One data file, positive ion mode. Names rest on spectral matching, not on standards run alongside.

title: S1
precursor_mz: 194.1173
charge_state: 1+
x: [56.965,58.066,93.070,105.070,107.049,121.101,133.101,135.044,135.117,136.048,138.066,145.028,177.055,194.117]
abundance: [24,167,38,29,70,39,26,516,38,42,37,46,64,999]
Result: Composition C11H16NO2+; not identified further. Confidence 1.00. RT 170 s.
Peak formulas, by exact mass: m/z 194.117 C11H16NO2+ (precursor); m/z 135.117 C10H15+; m/z 135.044 C8H7O2+; m/z 133.101 C10H13+; m/z 107.049 C7H7O+; m/z 105.070 C8H9+; m/z 93.070 C7H9+; m/z 58.066 C3H8N+
Structure candidates for C11H16NO2 [M]+, most likely first: (4-carboxyphenyl)methyl-trimethylazanium, C[N+](C)(C)Cc1ccc(C(=O)O)cc1 (0.15); none of these (0.85)

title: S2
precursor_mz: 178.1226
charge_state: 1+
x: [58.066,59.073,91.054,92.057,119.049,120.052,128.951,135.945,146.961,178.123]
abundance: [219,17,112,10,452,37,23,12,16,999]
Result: Composition C11H16NO+; not identified further. Likely class: Benzene and substituted derivatives. Confidence 1.00. RT 94 s.
Peak formulas, by exact mass: m/z 178.123 C11H16NO+ (precursor); m/z 119.049 C8H7O+; m/z 91.054 C7H7+; m/z 58.066 C3H8N+
Structure candidates for C11H16NO [M]+, most likely first: (3-formylphenyl)methyl-trimethylazanium, C[N+](C)(C)Cc1cccc(C=O)c1 (0.34); (2-formylphenyl)methyl-trimethylazanium, C[N+](C)(C)Cc1ccccc1C=O (0.27); trimethyl(phenacyl)azanium, C[N+](C)(C)CC(=O)c1ccccc1 (0.16); (4-formylphenyl)methyl-trimethylazanium, C[N+](C)(C)Cc1ccc(C=O)cc1 (0.04); none of these (0.19)

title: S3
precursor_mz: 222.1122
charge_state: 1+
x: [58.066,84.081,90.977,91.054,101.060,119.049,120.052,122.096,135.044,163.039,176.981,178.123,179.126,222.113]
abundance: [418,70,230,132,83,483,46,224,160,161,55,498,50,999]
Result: Composition C12H16NO3+; not identified further. Confidence 1.00. RT 77 s.
Peak formulas, by exact mass: m/z 222.113 C12H16NO3+ (precursor); m/z 178.123 C11H16NO+; m/z 163.039 C9H7O3+; m/z 135.044 C8H7O2+; m/z 122.096 C8H12N+; m/z 119.049 C8H7O+; m/z 101.060 C5H9O2+; m/z 91.054 C7H7+; m/z 84.081 C5H10N+; m/z 58.066 C3H8N+
Structure candidates for C12H16NO3 [M]+, most likely first: C[N+](C)(C)CC(=O)c1ccc(C(=O)O)cc1 (in silico) (0.09); C[N+](C)(C)C(C(=O)O)C(=O)c1ccccc1 (in silico) (0.07); none of these (0.84)

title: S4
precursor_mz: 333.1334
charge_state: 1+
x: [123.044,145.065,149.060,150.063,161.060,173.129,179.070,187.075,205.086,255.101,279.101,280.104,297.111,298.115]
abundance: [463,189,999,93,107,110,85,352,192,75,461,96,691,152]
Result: Composition C18H21O6+; not identified further. Confidence 1.00. RT 134 s.
Peak formulas, by exact mass: m/z 297.111 C18H17O4+; m/z 279.101 C18H15O3+; m/z 255.101 C16H15O3+; m/z 205.086 C12H13O3+; m/z 187.075 C12H11O2+; m/z 179.070 C10H11O3+; m/z 161.060 C10H9O2+; m/z 149.060 C9H9O2+; m/z 145.065 C10H9O+; m/z 123.044 C7H7O2+

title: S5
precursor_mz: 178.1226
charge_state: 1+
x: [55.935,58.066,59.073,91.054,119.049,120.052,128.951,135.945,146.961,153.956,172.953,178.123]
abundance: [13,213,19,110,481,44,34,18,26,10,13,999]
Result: Composition C11H16NO+; not identified further. Likely class: Benzene and substituted derivatives. Confidence 1.00. RT 73 s.
Peak formulas, by exact mass: m/z 178.123 C11H16NO+ (precursor); m/z 119.049 C8H7O+; m/z 91.054 C7H7+; m/z 58.066 C3H8N+
Structure candidates for C11H16NO [M]+, most likely first: (3-formylphenyl)methyl-trimethylazanium, C[N+](C)(C)Cc1cccc(C=O)c1 (0.34); (2-formylphenyl)methyl-trimethylazanium, C[N+](C)(C)Cc1ccccc1C=O (0.27); trimethyl(phenacyl)azanium, C[N+](C)(C)CC(=O)c1ccccc1 (0.16); (4-formylphenyl)methyl-trimethylazanium, C[N+](C)(C)Cc1ccc(C=O)cc1 (0.04); none of these (0.19)

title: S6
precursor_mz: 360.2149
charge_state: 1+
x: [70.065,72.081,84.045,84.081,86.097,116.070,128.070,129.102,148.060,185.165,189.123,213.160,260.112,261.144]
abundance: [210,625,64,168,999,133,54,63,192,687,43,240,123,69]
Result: C16H30N3O6+; most likely C16H29N3O6 as [M+H]+. No structure assigned. Confidence 0.96. RT 53 s.
Peak formulas, by exact mass: m/z 261.144 C11H21N2O5+; m/z 260.112 C11H18NO6+; m/z 213.160 C11H21N2O2+; m/z 189.123 C8H17N2O3+; m/z 185.165 C10H21N2O+; m/z 148.060 C5H10NO4+; m/z 129.102 C6H13N2O+; m/z 128.070 C6H10NO2+; m/z 116.070 C5H10NO2+; m/z 86.097 C5H12N+; m/z 84.081 C5H10N+; m/z 84.045 C4H6NO+; m/z 72.081 C4H10N+; m/z 70.065 C4H8N+
Structure candidates for C16H29N3O6 [M+H]+, most likely first: Leu-Val-Glu, CC(C)CC(N)C(=O)NC(C(=O)NC(CCC(=O)O)C(=O)O)C(C)C (0.08); Val-Leu-Glu, CC(C)CC(NC(=O)C(N)C(C)C)C(=O)NC(CCC(=O)O)C(=O)O (0.06); none of these (0.86)

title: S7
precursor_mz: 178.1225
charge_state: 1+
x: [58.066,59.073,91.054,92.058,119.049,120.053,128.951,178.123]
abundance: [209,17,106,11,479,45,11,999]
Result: Composition C11H16NO+; not identified further. Likely class: Benzene and substituted derivatives. Confidence 1.00. RT 158 s.
Peak formulas, by exact mass: m/z 178.123 C11H16NO+ (precursor); m/z 119.049 C8H7O+; m/z 91.054 C7H7+; m/z 58.066 C3H8N+
Structure candidates for C11H16NO [M]+, most likely first: (3-formylphenyl)methyl-trimethylazanium, C[N+](C)(C)Cc1cccc(C=O)c1 (0.18); (2-formylphenyl)methyl-trimethylazanium, C[N+](C)(C)Cc1ccccc1C=O (0.18); trimethyl(phenacyl)azanium, C[N+](C)(C)CC(=O)c1ccccc1 (0.16); (4-formylphenyl)methyl-trimethylazanium, C[N+](C)(C)Cc1ccc(C=O)cc1 (0.04); none of these (0.44)

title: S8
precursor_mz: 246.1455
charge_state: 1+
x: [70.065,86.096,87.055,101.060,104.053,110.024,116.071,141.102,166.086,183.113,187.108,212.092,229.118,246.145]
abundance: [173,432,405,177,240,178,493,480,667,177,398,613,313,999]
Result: C10H20N3O4+; most likely C10H19N3O4 as [M+H]+. No structure assigned. Likely class: Carboxylic acids and derivatives. Confidence 0.94. RT 38 s.
Peak formulas, by exact mass: m/z 246.145 C10H20N3O4+ (precursor); m/z 229.118 C10H17N2O4+; m/z 187.108 C8H15N2O3+; m/z 183.113 C9H15N2O2+; m/z 166.086 C9H12NO2+; m/z 141.102 C7H13N2O+; m/z 116.071 C5H10NO2+; m/z 110.024 C5H4NO2+; m/z 101.060 C5H9O2+; m/z 87.055 C3H7N2O+; m/z 86.096 C5H12N+; m/z 70.065 C4H8N+
Structure candidates for C10H19N3O4 [M+H]+, most likely first: Asparaginyl-Isoleucine, CCC(C)C(NC(=O)C(N)CC(N)=O)C(=O)O (0.18); Asn-Leu, CC(C)CC(NC(=O)C(N)CC(N)=O)C(=O)O (0.04); none of these (0.78)

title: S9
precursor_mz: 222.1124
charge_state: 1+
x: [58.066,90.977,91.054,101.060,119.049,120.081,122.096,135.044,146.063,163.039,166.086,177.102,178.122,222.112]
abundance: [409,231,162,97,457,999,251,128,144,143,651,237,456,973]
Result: Composition C12H16NO3+; not identified further. Confidence 1.00. RT 57 s.
Peak formulas, by exact mass: m/z 222.112 C12H16NO3+ (precursor); m/z 178.122 C11H16NO+; m/z 166.086 C9H12NO2+; m/z 163.039 C9H7O3+; m/z 135.044 C8H7O2+; m/z 122.096 C8H12N+; m/z 120.081 C8H10N+; m/z 119.049 C8H7O+; m/z 101.060 C5H9O2+; m/z 91.054 C7H7+; m/z 58.066 C3H8N+

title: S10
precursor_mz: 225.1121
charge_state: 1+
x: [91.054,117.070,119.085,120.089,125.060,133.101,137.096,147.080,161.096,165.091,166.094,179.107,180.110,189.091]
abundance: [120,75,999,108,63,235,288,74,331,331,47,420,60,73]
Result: Composition C12H17O4+; not identified further. Confidence 1.00. RT 141 s.
Peak formulas, by exact mass: m/z 189.091 C12H13O2+; m/z 179.107 C11H15O2+; m/z 165.091 C10H13O2+; m/z 161.096 C11H13O+; m/z 147.080 C10H11O+; m/z 137.096 C9H13O+; m/z 133.101 C10H13+; m/z 125.060 C7H9O2+; m/z 119.085 C9H11+; m/z 117.070 C9H9+; m/z 91.054 C7H7+

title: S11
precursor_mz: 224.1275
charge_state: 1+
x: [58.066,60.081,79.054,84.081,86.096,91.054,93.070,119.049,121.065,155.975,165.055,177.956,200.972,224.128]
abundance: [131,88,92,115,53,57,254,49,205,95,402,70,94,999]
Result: Composition C12H18NO3+; not identified further. Confidence 1.00. RT 99 s.
Peak formulas, by exact mass: m/z 224.128 C12H18NO3+ (precursor); m/z 165.055 C9H9O3+; m/z 121.065 C8H9O+; m/z 119.049 C8H7O+; m/z 93.070 C7H9+; m/z 91.054 C7H7+; m/z 86.096 C5H12N+; m/z 84.081 C5H10N+; m/z 79.054 C6H7+; m/z 60.081 C3H10N+; m/z 58.066 C3H8N+

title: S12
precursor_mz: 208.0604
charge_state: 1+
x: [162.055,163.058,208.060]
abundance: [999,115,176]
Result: C10H10NO4+; most likely C10H9NO4 as [M+H]+. No structure assigned. Confidence 0.94. RT 95 s.
Peak formulas, by exact mass: m/z 208.060 C10H10NO4+ (precursor); m/z 162.055 C9H8NO2+

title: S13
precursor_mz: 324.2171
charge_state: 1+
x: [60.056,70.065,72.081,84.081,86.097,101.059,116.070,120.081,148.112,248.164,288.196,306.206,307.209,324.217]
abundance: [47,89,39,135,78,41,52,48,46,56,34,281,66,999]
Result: Composition C18H30NO4+; not identified further. Confidence 0.98. RT 107 s.
Peak formulas, by exact mass: m/z 324.217 C18H30NO4+ (precursor); m/z 306.206 C18H28NO3+; m/z 288.196 C18H26NO2+; m/z 248.164 C15H22NO2+; m/z 148.112 C10H14N+; m/z 120.081 C8H10N+; m/z 116.070 C5H10NO2+; m/z 101.059 C5H9O2+; m/z 86.097 C5H12N+; m/z 84.081 C5H10N+; m/z 72.081 C4H10N+; m/z 70.065 C4H8N+

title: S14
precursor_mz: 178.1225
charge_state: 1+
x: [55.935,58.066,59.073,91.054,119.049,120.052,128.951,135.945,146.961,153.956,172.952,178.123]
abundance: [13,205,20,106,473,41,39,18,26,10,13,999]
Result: Composition C11H16NO+; not identified further. Likely class: Benzene and substituted derivatives. Confidence 1.00. RT 63 s.
Peak formulas, by exact mass: m/z 178.123 C11H16NO+ (precursor); m/z 119.049 C8H7O+; m/z 91.054 C7H7+; m/z 58.066 C3H8N+
Structure candidates for C11H16NO [M]+, most likely first: (3-formylphenyl)methyl-trimethylazanium, C[N+](C)(C)Cc1cccc(C=O)c1 (0.34); (2-formylphenyl)methyl-trimethylazanium, C[N+](C)(C)Cc1ccccc1C=O (0.27); trimethyl(phenacyl)azanium, C[N+](C)(C)CC(=O)c1ccccc1 (0.16); (4-formylphenyl)methyl-trimethylazanium, C[N+](C)(C)Cc1ccc(C=O)cc1 (0.04); none of these (0.19)

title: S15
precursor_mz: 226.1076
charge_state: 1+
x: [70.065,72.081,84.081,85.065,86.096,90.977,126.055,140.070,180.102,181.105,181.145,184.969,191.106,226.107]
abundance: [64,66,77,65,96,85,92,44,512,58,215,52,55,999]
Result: C11H16NO4+; most likely C11H15NO4 as [M+H]+. No structure assigned. Confidence 0.95. RT 86 s.
Peak formulas, by exact mass: m/z 226.107 C11H16NO4+ (precursor); m/z 180.102 C10H14NO2+; m/z 140.070 C7H10NO2+; m/z 126.055 C6H8NO2+; m/z 86.096 C5H12N+; m/z 85.065 C5H9O+; m/z 84.081 C5H10N+; m/z 72.081 C4H10N+; m/z 70.065 C4H8N+

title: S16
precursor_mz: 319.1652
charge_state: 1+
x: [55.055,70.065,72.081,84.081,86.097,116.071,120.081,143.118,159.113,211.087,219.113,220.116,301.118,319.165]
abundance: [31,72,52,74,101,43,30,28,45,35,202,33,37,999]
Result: Composition C17H23N2O4+; not identified further. Another ion of the same compound would help confirm this. Confidence 0.93. RT 112 s.
Peak formulas, by exact mass: m/z 319.165 C17H23N2O4+ (precursor); m/z 219.113 C12H15N2O2+; m/z 159.113 C7H15N2O2+; m/z 143.118 C7H15N2O+; m/z 120.081 C8H10N+; m/z 116.071 C5H10NO2+; m/z 86.097 C5H12N+; m/z 84.081 C5H10N+; m/z 72.081 C4H10N+; m/z 70.065 C4H8N+; m/z 55.055 C4H7+

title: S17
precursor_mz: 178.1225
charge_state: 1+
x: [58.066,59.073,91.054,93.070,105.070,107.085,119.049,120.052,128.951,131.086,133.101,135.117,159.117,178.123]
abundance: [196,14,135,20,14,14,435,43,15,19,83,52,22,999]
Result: Composition C11H16NO+; not identified further. Confidence 1.00. RT 136 s.
Peak formulas, by exact mass: m/z 178.123 C11H16NO+ (precursor); m/z 135.117 C10H15+; m/z 133.101 C10H13+; m/z 131.086 C10H11+; m/z 119.049 C8H7O+; m/z 93.070 C7H9+; m/z 91.054 C7H7+; m/z 58.066 C3H8N+
Structure candidates for C11H16NO [M]+, most likely first: (3-formylphenyl)methyl-trimethylazanium, C[N+](C)(C)Cc1cccc(C=O)c1 (0.08); (2-formylphenyl)methyl-trimethylazanium, C[N+](C)(C)Cc1ccccc1C=O (0.05); none of these (0.87)

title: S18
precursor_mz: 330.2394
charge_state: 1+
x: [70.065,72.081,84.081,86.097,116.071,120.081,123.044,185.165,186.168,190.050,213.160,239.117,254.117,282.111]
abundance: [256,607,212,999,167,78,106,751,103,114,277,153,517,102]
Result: C16H32N3O4+; most likely C16H31N3O4 as [M+H]+. No structure assigned. Confidence 0.97. RT 118 s.
Peak formulas, by exact mass: m/z 213.160 C11H21N2O2+; m/z 185.165 C10H21N2O+; m/z 123.044 C7H7O2+; m/z 120.081 C8H10N+; m/z 116.071 C5H10NO2+; m/z 86.097 C5H12N+; m/z 84.081 C5H10N+; m/z 72.081 C4H10N+; m/z 70.065 C4H8N+

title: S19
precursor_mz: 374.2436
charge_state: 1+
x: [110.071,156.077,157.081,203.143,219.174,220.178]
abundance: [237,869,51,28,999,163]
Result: C21H32N3O3+; most likely C21H31N3O3 as [M+H]+. No structure assigned. Likely class: Carboxylic acids and derivatives. Confidence 0.98. RT 176 s.
Peak formulas, by exact mass: m/z 219.174 C15H23O+; m/z 156.077 C6H10N3O2+; m/z 110.071 C5H8N3+
Structure candidates for C21H31N3O3 [M+H]+, most likely first: CC(C)(C)c1cc(CNC(Cc2cnc[nH]2)C(=O)O)cc(C(C)(C)C)c1O (in silico) (0.20); none of these (0.80)

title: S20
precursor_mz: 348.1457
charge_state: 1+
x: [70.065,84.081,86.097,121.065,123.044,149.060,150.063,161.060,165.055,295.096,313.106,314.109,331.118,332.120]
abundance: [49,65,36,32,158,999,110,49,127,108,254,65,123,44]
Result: C18H22NO6+; most likely C18H18O6 as [M+NH4]+. No structure assigned. Likely class: Furanoid lignans. Confidence 0.99. RT 154 s.
Peak formulas, by exact mass: m/z 331.118 C18H19O6+; m/z 313.106 C18H17O5+; m/z 295.096 C18H15O4+; m/z 165.055 C9H9O3+; m/z 161.060 C10H9O2+; m/z 149.060 C9H9O2+; m/z 123.044 C7H7O2+

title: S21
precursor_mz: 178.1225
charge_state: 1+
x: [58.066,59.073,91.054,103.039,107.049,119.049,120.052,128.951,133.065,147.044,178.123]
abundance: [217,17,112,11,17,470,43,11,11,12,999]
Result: Composition C11H16NO+; not identified further. Likely class: Benzene and substituted derivatives. Confidence 1.00. RT 168 s.
Peak formulas, by exact mass: m/z 178.123 C11H16NO+ (precursor); m/z 119.049 C8H7O+; m/z 91.054 C7H7+; m/z 58.066 C3H8N+
Structure candidates for C11H16NO [M]+, most likely first: (3-formylphenyl)methyl-trimethylazanium, C[N+](C)(C)Cc1cccc(C=O)c1 (0.34); (2-formylphenyl)methyl-trimethylazanium, C[N+](C)(C)Cc1ccccc1C=O (0.27); trimethyl(phenacyl)azanium, C[N+](C)(C)CC(=O)c1ccccc1 (0.16); (4-formylphenyl)methyl-trimethylazanium, C[N+](C)(C)Cc1ccc(C=O)cc1 (0.04); none of these (0.19)

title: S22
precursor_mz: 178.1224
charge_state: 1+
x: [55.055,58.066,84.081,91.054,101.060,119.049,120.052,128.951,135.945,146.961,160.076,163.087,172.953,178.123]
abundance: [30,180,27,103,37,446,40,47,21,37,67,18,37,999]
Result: Composition C11H16NO+; not identified further. Likely class: Benzene and substituted derivatives. Confidence 0.99. RT 42 s.
Peak formulas, by exact mass: m/z 178.123 C11H16NO+ (precursor); m/z 119.049 C8H7O+; m/z 91.054 C7H7+; m/z 84.081 C5H10N+; m/z 58.066 C3H8N+; m/z 55.055 C4H7+
Structure candidates for C11H16NO [M]+, most likely first: (2-formylphenyl)methyl-trimethylazanium, C[N+](C)(C)Cc1ccccc1C=O (0.28); (3-formylphenyl)methyl-trimethylazanium, C[N+](C)(C)Cc1cccc(C=O)c1 (0.22); trimethyl(phenacyl)azanium, C[N+](C)(C)CC(=O)c1ccccc1 (0.10); none of these (0.40)

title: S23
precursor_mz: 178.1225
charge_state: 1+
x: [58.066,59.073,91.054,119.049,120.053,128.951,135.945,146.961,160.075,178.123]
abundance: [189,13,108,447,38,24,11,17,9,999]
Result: Composition C11H16NO+; not identified further. Likely class: Benzene and substituted derivatives. Confidence 1.00. RT 105 s.
Peak formulas, by exact mass: m/z 178.123 C11H16NO+ (precursor); m/z 119.049 C8H7O+; m/z 91.054 C7H7+; m/z 58.066 C3H8N+
Structure candidates for C11H16NO [M]+, most likely first: (3-formylphenyl)methyl-trimethylazanium, C[N+](C)(C)Cc1cccc(C=O)c1 (0.18); (2-formylphenyl)methyl-trimethylazanium, C[N+](C)(C)Cc1ccccc1C=O (0.18); trimethyl(phenacyl)azanium, C[N+](C)(C)CC(=O)c1ccccc1 (0.16); (4-formylphenyl)methyl-trimethylazanium, C[N+](C)(C)Cc1ccc(C=O)cc1 (0.04); none of these (0.44)

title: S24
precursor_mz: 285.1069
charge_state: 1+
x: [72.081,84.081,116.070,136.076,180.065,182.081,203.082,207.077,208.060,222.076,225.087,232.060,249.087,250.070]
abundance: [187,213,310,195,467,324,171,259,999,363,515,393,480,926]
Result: Composition C12H17N2O6+; not identified further. Confidence 0.99. RT 50 s.
Peak formulas, by exact mass: m/z 250.070 C12H12NO5+; m/z 249.087 C12H13N2O4+; m/z 232.060 C12H10NO4+; m/z 225.087 C10H13N2O4+; m/z 222.076 C11H12NO4+; m/z 208.060 C10H10NO4+; m/z 207.077 C10H11N2O3+; m/z 203.082 C11H11N2O2+; m/z 182.081 C9H12NO3+; m/z 180.065 C9H10NO3+; m/z 136.076 C8H10NO+; m/z 116.070 C5H10NO2+; m/z 84.081 C5H10N+; m/z 72.081 C4H10N+

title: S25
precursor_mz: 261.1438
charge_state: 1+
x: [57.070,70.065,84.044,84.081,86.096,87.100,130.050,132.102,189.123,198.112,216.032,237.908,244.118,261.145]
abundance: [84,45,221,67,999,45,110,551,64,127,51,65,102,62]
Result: Formula C11H20N2O5, ion [M+H]+. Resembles gamma-Glutamylleucine (O=C(O)C(CC(C)C)NC(=O)CCC(N)C(=O)O) but not peak for peak; possibly an isomer. Compound class: Organic acids and derivatives / Carboxylic acids and derivatives. RT 64 s.
Peak formulas, by exact mass: m/z 261.145 C11H21N2O5+ (precursor); m/z 244.118 C11H18NO5+; m/z 198.112 C10H16NO3+; m/z 132.102 C6H14NO2+; m/z 130.050 C5H8NO3+; m/z 86.096 C5H12N+; m/z 84.044 C4H6NO+

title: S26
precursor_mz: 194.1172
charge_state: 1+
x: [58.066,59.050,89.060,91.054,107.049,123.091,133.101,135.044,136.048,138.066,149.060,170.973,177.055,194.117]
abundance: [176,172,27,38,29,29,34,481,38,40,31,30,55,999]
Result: Composition C11H16NO2+; not identified further. Confidence 1.00. RT 114 s.
Peak formulas, by exact mass: m/z 194.117 C11H16NO2+ (precursor); m/z 149.060 C9H9O2+; m/z 135.044 C8H7O2+; m/z 133.101 C10H13+; m/z 107.049 C7H7O+; m/z 91.054 C7H7+; m/z 59.050 C3H7O+; m/z 58.066 C3H8N+
Structure candidates for C11H16NO2 [M]+, most likely first: (4-carboxyphenyl)methyl-trimethylazanium, C[N+](C)(C)Cc1ccc(C(=O)O)cc1 (0.15); none of these (0.85)

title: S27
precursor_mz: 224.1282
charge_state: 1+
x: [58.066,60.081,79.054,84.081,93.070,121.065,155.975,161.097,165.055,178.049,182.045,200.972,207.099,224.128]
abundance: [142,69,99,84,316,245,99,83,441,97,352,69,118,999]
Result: Composition C12H18NO3+; not identified further. Confidence 0.97. RT 126 s.
Peak formulas, by exact mass: m/z 224.128 C12H18NO3+ (precursor); m/z 165.055 C9H9O3+; m/z 161.097 C11H13O+; m/z 121.065 C8H9O+; m/z 93.070 C7H9+; m/z 84.081 C5H10N+; m/z 79.054 C6H7+; m/z 60.081 C3H10N+; m/z 58.066 C3H8N+

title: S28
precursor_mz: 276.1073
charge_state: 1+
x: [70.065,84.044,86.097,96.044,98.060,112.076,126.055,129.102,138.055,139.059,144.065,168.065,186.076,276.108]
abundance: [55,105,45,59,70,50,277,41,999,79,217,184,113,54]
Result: Composition C11H18NO7+; not identified further. Likely class: Organooxygen compounds. Confidence 1.00. RT 25 s.
Peak formulas, by exact mass: m/z 276.108 C11H18NO7+ (precursor); m/z 186.076 C8H12NO4+; m/z 168.065 C8H10NO3+; m/z 144.065 C6H10NO3+; m/z 138.055 C7H8NO2+; m/z 126.055 C6H8NO2+; m/z 112.076 C6H10NO+; m/z 98.060 C5H8NO+; m/z 96.044 C5H6NO+; m/z 86.097 C5H12N+; m/z 84.044 C4H6NO+; m/z 70.065 C4H8N+

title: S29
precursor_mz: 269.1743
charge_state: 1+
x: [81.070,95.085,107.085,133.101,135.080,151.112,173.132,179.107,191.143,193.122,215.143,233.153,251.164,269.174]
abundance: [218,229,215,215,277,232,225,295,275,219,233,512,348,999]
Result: Composition C15H25O4+; not identified further. Confidence 1.00. RT 120 s.
Peak formulas, by exact mass: m/z 269.174 C15H25O4+ (precursor); m/z 251.164 C15H23O3+; m/z 233.153 C15H21O2+; m/z 215.143 C15H19O+; m/z 193.122 C12H17O2+; m/z 191.143 C13H19O+; m/z 179.107 C11H15O2+; m/z 173.132 C13H17+; m/z 151.112 C10H15O+; m/z 135.080 C9H11O+; m/z 133.101 C10H13+; m/z 107.085 C8H11+; m/z 95.085 C7H11+; m/z 81.070 C6H9+

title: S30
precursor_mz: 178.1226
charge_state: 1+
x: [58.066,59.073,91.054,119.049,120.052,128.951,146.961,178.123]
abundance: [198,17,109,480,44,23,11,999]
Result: Composition C11H16NO+; not identified further. Likely class: Benzene and substituted derivatives. Confidence 1.00. RT 126 s.
Peak formulas, by exact mass: m/z 178.123 C11H16NO+ (precursor); m/z 119.049 C8H7O+; m/z 91.054 C7H7+; m/z 58.066 C3H8N+
Structure candidates for C11H16NO [M]+, most likely first: (3-formylphenyl)methyl-trimethylazanium, C[N+](C)(C)Cc1cccc(C=O)c1 (0.34); (2-formylphenyl)methyl-trimethylazanium, C[N+](C)(C)Cc1ccccc1C=O (0.27); trimethyl(phenacyl)azanium, C[N+](C)(C)CC(=O)c1ccccc1 (0.16); (4-formylphenyl)methyl-trimethylazanium, C[N+](C)(C)Cc1ccc(C=O)cc1 (0.04); none of these (0.19)

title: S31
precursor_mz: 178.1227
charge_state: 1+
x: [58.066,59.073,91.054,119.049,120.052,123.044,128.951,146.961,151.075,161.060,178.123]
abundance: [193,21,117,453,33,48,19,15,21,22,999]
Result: Composition C11H16NO+; not identified further. Confidence 1.00. RT 115 s.
Peak formulas, by exact mass: m/z 178.123 C11H16NO+ (precursor); m/z 119.049 C8H7O+; m/z 91.054 C7H7+; m/z 58.066 C3H8N+
Structure candidates for C11H16NO [M]+, most likely first: (3-formylphenyl)methyl-trimethylazanium, C[N+](C)(C)Cc1cccc(C=O)c1 (0.34); (2-formylphenyl)methyl-trimethylazanium, C[N+](C)(C)Cc1ccccc1C=O (0.27); trimethyl(phenacyl)azanium, C[N+](C)(C)CC(=O)c1ccccc1 (0.16); (4-formylphenyl)methyl-trimethylazanium, C[N+](C)(C)Cc1ccc(C=O)cc1 (0.04); none of these (0.19)

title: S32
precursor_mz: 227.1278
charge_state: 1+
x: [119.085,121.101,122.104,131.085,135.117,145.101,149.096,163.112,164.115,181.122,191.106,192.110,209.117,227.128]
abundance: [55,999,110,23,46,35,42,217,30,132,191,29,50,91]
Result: Composition C12H19O4+; not identified further. Confidence 1.00. RT 137 s.
Peak formulas, by exact mass: m/z 227.128 C12H19O4+ (precursor); m/z 209.117 C12H17O3+; m/z 191.106 C12H15O2+; m/z 181.122 C11H17O2+; m/z 163.112 C11H15O+; m/z 149.096 C10H13O+; m/z 135.117 C10H15+; m/z 119.085 C9H11+

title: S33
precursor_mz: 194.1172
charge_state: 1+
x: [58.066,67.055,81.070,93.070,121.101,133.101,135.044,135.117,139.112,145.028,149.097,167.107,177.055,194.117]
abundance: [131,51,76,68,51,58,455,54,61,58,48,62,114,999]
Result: Composition C11H16NO2+; not identified further. Confidence 0.91. RT 158 s.
Peak formulas, by exact mass: m/z 194.117 C11H16NO2+ (precursor); m/z 167.107 C10H15O2+; m/z 149.097 C10H13O+; m/z 139.112 C9H15O+; m/z 135.117 C10H15+; m/z 135.044 C8H7O2+; m/z 133.101 C10H13+; m/z 93.070 C7H9+; m/z 81.070 C6H9+; m/z 67.055 C5H7+; m/z 58.066 C3H8N+

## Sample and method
Sample origin: Mus musculus
Acquired on: Q Exactive
Study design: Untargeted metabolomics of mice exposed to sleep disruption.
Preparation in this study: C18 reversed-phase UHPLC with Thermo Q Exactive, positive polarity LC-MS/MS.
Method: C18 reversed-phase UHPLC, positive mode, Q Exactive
Strain: C57BL/6N
Treatment: sleep disruption (group not specified)
Dataset: ONR MouseStudy
Keywords: Sleep disruption
